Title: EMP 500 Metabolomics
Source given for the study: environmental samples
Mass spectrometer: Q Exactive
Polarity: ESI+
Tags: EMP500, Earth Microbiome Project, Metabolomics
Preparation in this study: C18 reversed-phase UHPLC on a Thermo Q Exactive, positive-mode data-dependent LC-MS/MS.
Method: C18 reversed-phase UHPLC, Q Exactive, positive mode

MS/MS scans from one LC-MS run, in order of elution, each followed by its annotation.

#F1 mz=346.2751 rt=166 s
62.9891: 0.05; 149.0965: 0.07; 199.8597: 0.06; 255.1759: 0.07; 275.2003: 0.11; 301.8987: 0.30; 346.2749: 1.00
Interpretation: Not annotated.

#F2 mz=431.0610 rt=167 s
311.0180: 0.04; 325.0342: 0.46 "C17H9O7+ loss of C3H6O4"; 326.0381: 0.04; 329.0293: 0.16 "C16H9O8+ loss of C4H6O3"; 339.0147: 0.27; 353.0304: 0.52; 367.0099: 0.13; 381.0241: 0.73; 382.0291: 0.05; 399.0349: 1.00 "C19H11O10+ loss of CH4O"; 400.0385: 0.06; 413.0515: 0.13 "C20H13O10+ loss of H2O"
Interpretation: Ion formula C20H15O11+; adduct and structure open. Confidence 0.97.

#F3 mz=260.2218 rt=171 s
50.8979: 0.05; 55.9731: 0.04; 62.0605: 1.00 "C2H8NO+ loss of C12H22O2"; 69.8935: 0.04; 81.0704: 0.06 "C6H9+ loss of C8H21NO3"; 95.0863: 0.05 "C7H11+ loss of C7H19NO3"; 121.1014: 0.05 "C9H13+ loss of C5H17NO3"; 163.1488: 0.06 "C12H19+ loss of C2H11NO3"; 223.1899: 0.06; 242.2118: 0.95 "C14H28NO2+ loss of H2O"
Interpretation: C14H30NO3+; most likely C14H29NO3 as [M+H]+. No structure assigned. Class: Organonitrogen compounds. Confidence 0.98.
Possible structures for C14H29NO3 [M+H]+ (probability): O=C(CCCCCCCCCCCO)NCCO (in silico): 0.06 | CCCCCCCCCC(O)CC(=O)NCCO (in silico): 0.05 | none of these: 0.89

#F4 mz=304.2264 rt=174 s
93.0701: 0.04 "C7H9+"; 95.0856: 0.04 "C7H11+"; 110.0965: 0.05 "C7H12N+ loss of C12H18O2"; 128.1071: 1.00 "C7H14NO+ loss of C12H16O"; 129.1103: 0.04; 159.1169: 0.11 "C12H15+ loss of C7H15NO2"; 194.1540: 0.05 "C12H20NO+ loss of C7H10O"; 304.2270: 0.84 "C19H30NO2+ (precursor)"
Interpretation: Ion formula C19H30NO2+; adduct and structure open. Confidence 0.94.

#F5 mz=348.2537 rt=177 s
81.0703: 0.02 "C6H9+"; 95.0858: 0.03 "C7H11+"; 109.1013: 0.01 "C8H13+"; 119.0857: 0.02 "C9H11+"; 124.1125: 0.04 "C8H14N+"; 133.1014: 0.06 "C10H13+"; 137.0961: 0.03 "C9H13O+"; 138.1278: 0.03 "C9H16N+"; 139.0752: 0.01 "C8H11O2+"; 142.1229: 0.33 "C8H16NO+"; 161.1328: 0.04 "C12H17+ loss of C9H17NO3"; 207.1384: 0.03 "C13H19O2+ loss of C8H15NO"; 320.2581: 0.02 "C20H34NO2+ loss of CO"; 348.2540: 1.00 "C21H34NO3+ (precursor)"
Interpretation: Ion formula C21H34NO3+; adduct and structure open. Confidence 0.99.

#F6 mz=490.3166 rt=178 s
110.0966: 1.00 "C7H12N+"; 416.3153: 0.09 "C26H42NO3+ loss of C2H2O3"; 472.3071: 0.21 "C28H42NO5+ loss of H2O"; 490.3167: 0.71 "C28H44NO6+ (precursor)"
Interpretation: Ion formula C28H44NO6+; adduct and structure open. Confidence 1.00.

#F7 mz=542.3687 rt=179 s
58.0657: 0.13 "C3H8N+"; 60.0813: 0.03 "C3H10N+"; 100.1121: 0.08 "C6H14N+"; 119.0857: 0.02 "C9H11+"; 133.1016: 0.02 "C10H13+"; 144.1022: 0.08 "C7H14NO2+"; 236.1495: 0.11 "C10H22NO5+"; 261.2213: 0.10 "C18H29O+"; 289.2160: 0.14 "C19H29O2+"; 524.3588: 0.38 "C29H50NO7+ loss of H2O"; 525.3633: 0.05; 542.3694: 1.00 "C29H52NO8+ (precursor)"
Interpretation: Tentative composition C29H52NO8+. Confidence 0.63.

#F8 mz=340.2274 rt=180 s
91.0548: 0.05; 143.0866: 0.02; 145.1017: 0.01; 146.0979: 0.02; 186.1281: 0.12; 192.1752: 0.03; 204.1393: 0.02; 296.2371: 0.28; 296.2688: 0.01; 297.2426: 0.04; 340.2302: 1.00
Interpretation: Unassigned.

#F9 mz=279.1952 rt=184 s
69.0338: 0.04; 79.0544: 0.05 "C6H7+"; 81.0701: 0.06 "C6H9+ loss of C11H18O3"; 93.0700: 0.07 "C7H9+ loss of C10H18O3"; 95.0857: 0.10 "C7H11+ loss of C10H16O3"; 105.0700: 0.05 "C8H9+ loss of C9H18O3"; 107.0856: 0.13 "C8H11+ loss of C9H16O3"; 109.1014: 0.06 "C8H13+ loss of C9H14O3"; 119.0857: 0.09 "C9H11+ loss of C8H16O3"; 121.1013: 0.09 "C9H13+ loss of C8H14O3"; 133.1014: 0.08 "C10H13+ loss of C7H14O3"; 135.0806: 0.13 "C9H11O+ loss of C8H16O2"; 137.0962: 0.16 "C9H13O+ loss of C8H14O2"; 149.0963: 0.10 "C10H13O+ loss of C7H14O2"; 159.1171: 0.05 "C12H15+ loss of C5H12O3"; 163.1120: 0.05 "C11H15O+ loss of C6H12O2"; 215.1798: 0.07 "C16H23+ loss of CH2O2 + H2O"; 233.1902: 0.18 "C16H25O+ loss of CH2O2"; 261.1849: 1.00 "C17H25O2+ loss of H2O"; 262.1883: 0.10; 279.1954: 0.28 "C17H27O3+ (precursor)"
Interpretation: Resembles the [M+H-2H2O]+ spectrum of FA 18:2;O3 (m/z 293.2111); the precursor differs by -CH2. 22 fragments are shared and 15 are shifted. Ion formula C17H27O3+. The formula is firmer than the structure.

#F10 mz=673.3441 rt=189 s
61.0290: 0.11 "C2H5O2+"; 85.0285: 0.24 "C4H5O2+"; 91.0390: 0.21 "C3H7O3+"; 95.0855: 0.08 "C7H11+"; 97.0286: 0.09 "C5H5O2+"; 105.0700: 0.08 "C8H9+"; 117.0699: 0.12 "C9H9+"; 119.0860: 0.10 "C9H11+"; 129.0702: 0.11 "C10H9+"; 131.0853: 0.26 "C10H11+"; 145.1013: 0.24 "C11H13+"; 157.1015: 0.09 "C12H13+"; 159.1173: 0.38 "C12H15+"; 171.1182: 0.07; 173.1331: 0.33 "C13H17+"; 183.1174: 0.11 "C14H15+"; 197.1328: 0.08 "C15H17+"; 215.1803: 0.07 "C16H23+"; 229.1953: 0.08 "C17H25+"; 239.1801: 0.27 "C18H23+"; 257.1903: 0.61 "C18H25O+"; 349.2368: 1.00 "C21H33O4+"
Interpretation: Ion formula C33H53O14+; adduct and structure open. Confidence 0.99.

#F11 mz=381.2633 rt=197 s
67.0547: 0.05 "C5H7+"; 68.0843: 0.06; 76.9787: 0.06; 79.0547: 0.09 "C6H7+"; 89.9252: 0.07; 96.1218: 0.06; 109.1012: 0.08 "C8H13+"; 136.8738: 0.06; 145.1008: 0.07 "C11H13+"; 161.1321: 0.07 "C12H17+"; 261.2223: 0.24 "C18H29O+ loss of C4H8O4"; 289.2156: 1.00 "C19H29O2+ loss of C3H8O3"; 307.2253: 0.11 "C19H31O3+ loss of C3H6O2"; 363.2528: 0.14 "C22H35O4+ loss of H2O"
Interpretation: Ion formula C22H37O5+; adduct and structure open. Confidence 0.91.

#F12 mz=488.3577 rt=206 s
100.1120: 0.05 "C6H14N+"; 205.9602: 0.04; 236.1493: 0.07 "C10H22NO5+"; 334.7542: 0.04; 403.4974: 0.04; 470.3482: 1.00 "C26H48NO6+ loss of H2O"; 471.3512: 0.20; 488.3562: 0.45 "C26H50NO7+ (precursor)"
Interpretation: Tentative composition C26H50NO7+. Confidence 0.73.
